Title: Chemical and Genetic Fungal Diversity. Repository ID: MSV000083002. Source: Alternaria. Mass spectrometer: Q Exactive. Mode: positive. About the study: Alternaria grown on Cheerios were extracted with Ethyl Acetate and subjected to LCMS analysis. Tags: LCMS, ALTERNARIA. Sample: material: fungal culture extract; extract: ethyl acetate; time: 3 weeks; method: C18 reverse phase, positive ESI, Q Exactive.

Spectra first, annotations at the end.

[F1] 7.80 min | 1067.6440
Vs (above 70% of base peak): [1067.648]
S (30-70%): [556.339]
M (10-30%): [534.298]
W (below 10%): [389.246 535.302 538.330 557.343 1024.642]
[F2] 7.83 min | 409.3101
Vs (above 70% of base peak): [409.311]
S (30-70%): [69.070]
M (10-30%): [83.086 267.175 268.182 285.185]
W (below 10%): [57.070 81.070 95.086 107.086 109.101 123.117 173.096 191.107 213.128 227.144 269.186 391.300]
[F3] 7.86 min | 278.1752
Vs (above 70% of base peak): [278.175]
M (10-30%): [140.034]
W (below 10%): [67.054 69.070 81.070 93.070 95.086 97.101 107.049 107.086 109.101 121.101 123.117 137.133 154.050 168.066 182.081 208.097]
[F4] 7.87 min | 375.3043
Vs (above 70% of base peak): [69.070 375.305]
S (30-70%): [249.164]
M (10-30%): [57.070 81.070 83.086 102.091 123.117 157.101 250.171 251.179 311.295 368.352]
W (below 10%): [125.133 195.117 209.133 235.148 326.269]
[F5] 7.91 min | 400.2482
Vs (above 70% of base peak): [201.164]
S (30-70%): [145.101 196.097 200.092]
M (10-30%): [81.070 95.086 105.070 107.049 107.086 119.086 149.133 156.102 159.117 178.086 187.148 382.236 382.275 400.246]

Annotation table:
F1 (1067.6440): No annotation.
F2 (409.3101): Ion formula probably C28H41O2+. Class: Steroids and steroid derivatives.
Annotated peaks: m/z 57.070 C4H9+; m/z 69.070 C5H9+; m/z 81.070 C6H9+; m/z 83.086 C6H11+; m/z 95.086 C7H11+; m/z 107.086 C8H11+; m/z 109.101 C8H13+; m/z 123.117 C9H15+; m/z 173.096 C12H13O+; m/z 191.107 C12H15O2+; m/z 213.128 C15H17O+; m/z 227.144 C16H19O+; m/z 267.175 C19H23O+; m/z 268.182 C19H24O+•; m/z 285.185 C19H25O2+; m/z 391.300 C28H39O+ (H2O lost); m/z 409.311 C28H41O2+ precursor
F3 (278.1752): Ion C16H24NO3+, likely [M+H]+ of C16H23NO3; structure open. Confidence 0.90.
Annotated peaks: m/z 67.054 C5H7+; m/z 69.070 C5H9+; m/z 81.070 C6H9+; m/z 93.070 C7H9+; m/z 95.086 C7H11+; m/z 97.101 C7H13+; m/z 107.049 C7H7O+; m/z 107.086 C8H11+; m/z 109.101 C8H13+; m/z 123.117 C9H15+; m/z 137.133 C10H17+; m/z 140.034 C6H6NO3+; m/z 154.050 C7H8NO3+; m/z 168.066 C8H10NO3+; m/z 182.081 C9H12NO3+ (C7H12 lost); m/z 208.097 C11H14NO3+ (C5H10 lost); m/z 278.175 C16H24NO3+ precursor
Chance of each structure for C16H23NO3 [M+H]+: 0.33 Cordypyridone B, C=CC1(C)CC(C)CC(C)C1c1c(O)ccn(O)c1=O; 0.16 CC1CC(C)C2c3c(ccn(O)c3=O)OC(C)C2(C)C1; 0.12 C=CCC1CC(C)CC(C)C1c1c(O)ccn(O)c1=O; 0.10 Hypocrellutin A, CC1CC(C)C2c3c(ccn(O)c3=O)OC(C)(C1)C2C; 0.29 not listed
F4 (375.3043): Ion formula C28H39+; adduct and structure open.
Annotated peaks: m/z 57.070 C4H9+; m/z 69.070 C5H9+; m/z 81.070 C6H9+; m/z 83.086 C6H11+; m/z 123.117 C9H15+; m/z 125.133 C9H17+; m/z 157.101 C12H13+; m/z 195.117 C15H15+; m/z 209.133 C16H17+; m/z 235.148 C18H19+; m/z 249.164 C19H21+; m/z 250.171 C19H22+•; m/z 251.179 C19H23+; m/z 375.305 C28H39+ precursor
F5 (400.2482): Ion C24H34NO4+, likely [M+H]+ of C24H33NO4; structure open.
Annotated peaks: m/z 81.070 C6H9+; m/z 95.086 C7H11+; m/z 105.070 C8H9+; m/z 107.049 C7H7O+; m/z 107.086 C8H11+; m/z 119.086 C9H11+; m/z 145.101 C11H13+; m/z 149.133 C11H17+; m/z 156.102 C8H14NO2+; m/z 159.117 C12H15+; m/z 178.086 C10H12NO2+; m/z 187.148 C14H19+; m/z 196.097 C10H14NO3+; m/z 200.092 C9H14NO4+; m/z 201.164 C15H21+; m/z 400.246 C24H34NO4+ precursor
Chance of each structure for C24H33NO4 [M+H]+: 0.17 CC=CC=CC1C=CC2CC(C)CCC2C1(C)C(=O)C1C(=O)NC(C(C)O)C1=O; 0.07 CC=CC=CC1C=CC2CC(C)CCC2C1(C)C(=O)C1=C(O)C(CO)N(C)C1=O (in silico); 0.76 not listed
